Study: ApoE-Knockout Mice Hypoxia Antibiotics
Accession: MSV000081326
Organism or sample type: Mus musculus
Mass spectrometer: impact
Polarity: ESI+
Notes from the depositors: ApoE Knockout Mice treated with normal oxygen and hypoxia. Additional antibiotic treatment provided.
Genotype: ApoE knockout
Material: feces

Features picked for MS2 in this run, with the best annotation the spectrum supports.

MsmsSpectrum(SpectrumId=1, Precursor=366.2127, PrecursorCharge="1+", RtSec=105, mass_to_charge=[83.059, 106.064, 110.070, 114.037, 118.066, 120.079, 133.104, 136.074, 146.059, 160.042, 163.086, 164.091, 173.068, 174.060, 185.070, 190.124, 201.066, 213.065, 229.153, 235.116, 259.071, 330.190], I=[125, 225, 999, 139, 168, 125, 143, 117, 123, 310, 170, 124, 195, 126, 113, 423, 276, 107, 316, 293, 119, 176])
Likely formula C17H27N5O4 ([M+H]+, ion C17H28N5O4+). (p = 0.95).
Peaks: m/z 83.059 C4H7N2+; m/z 110.070 C5H8N3+; m/z 136.074 C6H8N4+•; m/z 146.059 C9H8NO+; m/z 163.086 C9H11N2O+; m/z 164.091 C6H14NO4+; m/z 185.070 C11H9N2O+; m/z 201.066 C11H9N2O2+
Possible structures for C17H27N5O4 [M+H]+ (probability): CC(C)CC(NC(=O)C1CCCN1C(=O)C(N)Cc1cnc[nH]1)C(=O)O: 10%; CCC(C)C(NC(=O)C1CCCN1C(=O)C(N)Cc1cnc[nH]1)C(=O)O: 4%; not listed: 86%

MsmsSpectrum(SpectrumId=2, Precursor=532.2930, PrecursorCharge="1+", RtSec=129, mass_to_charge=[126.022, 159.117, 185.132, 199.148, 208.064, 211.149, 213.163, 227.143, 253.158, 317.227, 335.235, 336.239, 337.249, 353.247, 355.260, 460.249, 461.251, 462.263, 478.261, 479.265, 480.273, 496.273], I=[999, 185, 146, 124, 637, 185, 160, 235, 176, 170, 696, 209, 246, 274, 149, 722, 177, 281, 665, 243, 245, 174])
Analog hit: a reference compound | CC(CCC(=O)NCCS(=O)(=O)O)C1CCC2C3C(O)CC4CC(=O)CCC4(C)C3CC(O)C12C | [M+H]+ | delta +18.0106 | +H2O. That gives C26H46NO8S+. The scaffold is a hypothesis.
Peaks: m/z 126.022 C2H8NO3S+; m/z 159.117 C12H15+; m/z 185.132 C14H17+; m/z 199.148 C15H19+; m/z 208.064 C7H14NO4S+; m/z 211.149 C16H19+; m/z 227.143 C16H19O+; m/z 253.158 C18H21O+; m/z 317.227 C24H29+; m/z 335.235 C24H31O+; m/z 353.247 C24H33O2+; m/z 460.249 C26H38NO4S+; m/z 478.261 C26H40NO5S+; m/z 496.273 C26H42NO6S+

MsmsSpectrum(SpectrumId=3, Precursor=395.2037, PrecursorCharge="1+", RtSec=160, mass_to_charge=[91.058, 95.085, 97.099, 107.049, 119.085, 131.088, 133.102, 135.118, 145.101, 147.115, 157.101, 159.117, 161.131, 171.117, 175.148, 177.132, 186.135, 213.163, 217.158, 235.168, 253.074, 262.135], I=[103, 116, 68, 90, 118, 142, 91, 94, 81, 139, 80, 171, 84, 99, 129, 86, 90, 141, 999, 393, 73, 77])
The ion is C19H32NaO7+. This ion alone may not settle the call. (p = 0.95).
Peaks: m/z 95.085 C7H11+; m/z 107.049 C7H7O+; m/z 119.085 C9H11+; m/z 133.102 C10H13+; m/z 145.101 C11H13+; m/z 157.101 C12H13+; m/z 159.117 C12H15+; m/z 171.117 C13H15+; m/z 175.148 C13H19+; m/z 213.163 C16H21+; m/z 217.158 C15H21O+

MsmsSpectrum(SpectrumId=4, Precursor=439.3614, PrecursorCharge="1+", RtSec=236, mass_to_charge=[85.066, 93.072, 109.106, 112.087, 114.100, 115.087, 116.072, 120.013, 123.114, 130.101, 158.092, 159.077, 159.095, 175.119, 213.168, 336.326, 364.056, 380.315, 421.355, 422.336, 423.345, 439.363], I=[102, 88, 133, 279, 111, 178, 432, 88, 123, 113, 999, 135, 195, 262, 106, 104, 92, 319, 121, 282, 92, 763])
Likely formula C24H46N4O3 ([M+H]+, ion C24H47N4O3+). Likely class: Carboxylic acids and derivatives. (p = 0.94).
Peaks: m/z 85.066 C5H9O+; m/z 112.087 C5H10N3+; m/z 115.087 C5H11N2O+; m/z 158.092 C6H12N3O2+; m/z 159.077 C6H11N2O3+; m/z 175.119 C6H15N4O2+; m/z 336.326 C22H42NO+; m/z 380.315 C23H42NO3+; m/z 421.355 C24H45N4O2+; m/z 422.336 C24H44N3O3+; m/z 439.363 C24H47N4O3+ precursor

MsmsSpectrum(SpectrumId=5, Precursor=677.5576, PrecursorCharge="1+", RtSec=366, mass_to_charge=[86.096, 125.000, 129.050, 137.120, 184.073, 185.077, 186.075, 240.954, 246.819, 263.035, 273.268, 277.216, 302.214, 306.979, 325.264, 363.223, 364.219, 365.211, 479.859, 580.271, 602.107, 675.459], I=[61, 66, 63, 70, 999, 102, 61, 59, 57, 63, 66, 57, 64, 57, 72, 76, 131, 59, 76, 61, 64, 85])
sphingomyelin; SM 32:0;O2; C37H77N2O6P; [M+H]+.
Peaks: m/z 86.096 C5H12N+; m/z 125.000 C2H6O4P+; m/z 184.073 C5H15NO4P+; m/z 277.216 C18H29O2+

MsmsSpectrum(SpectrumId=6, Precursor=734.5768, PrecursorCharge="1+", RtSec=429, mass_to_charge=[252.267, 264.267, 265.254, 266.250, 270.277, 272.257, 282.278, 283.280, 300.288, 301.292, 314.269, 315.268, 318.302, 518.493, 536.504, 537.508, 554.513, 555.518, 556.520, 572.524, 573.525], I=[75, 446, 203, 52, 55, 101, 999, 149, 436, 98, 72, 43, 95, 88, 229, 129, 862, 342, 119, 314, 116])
Likely formula C40H79NO10 ([M+H]+, ion C40H80NO10+). Likely class: Sphingolipids. (p = 0.98).
Peaks: m/z 282.278 C18H36NO+; m/z 300.288 C18H38NO2+; m/z 314.269 C18H36NO3+; m/z 315.268 C22H35O+; m/z 536.504 C34H66NO3+; m/z 554.513 C34H68NO4+; m/z 572.524 C34H70NO5+
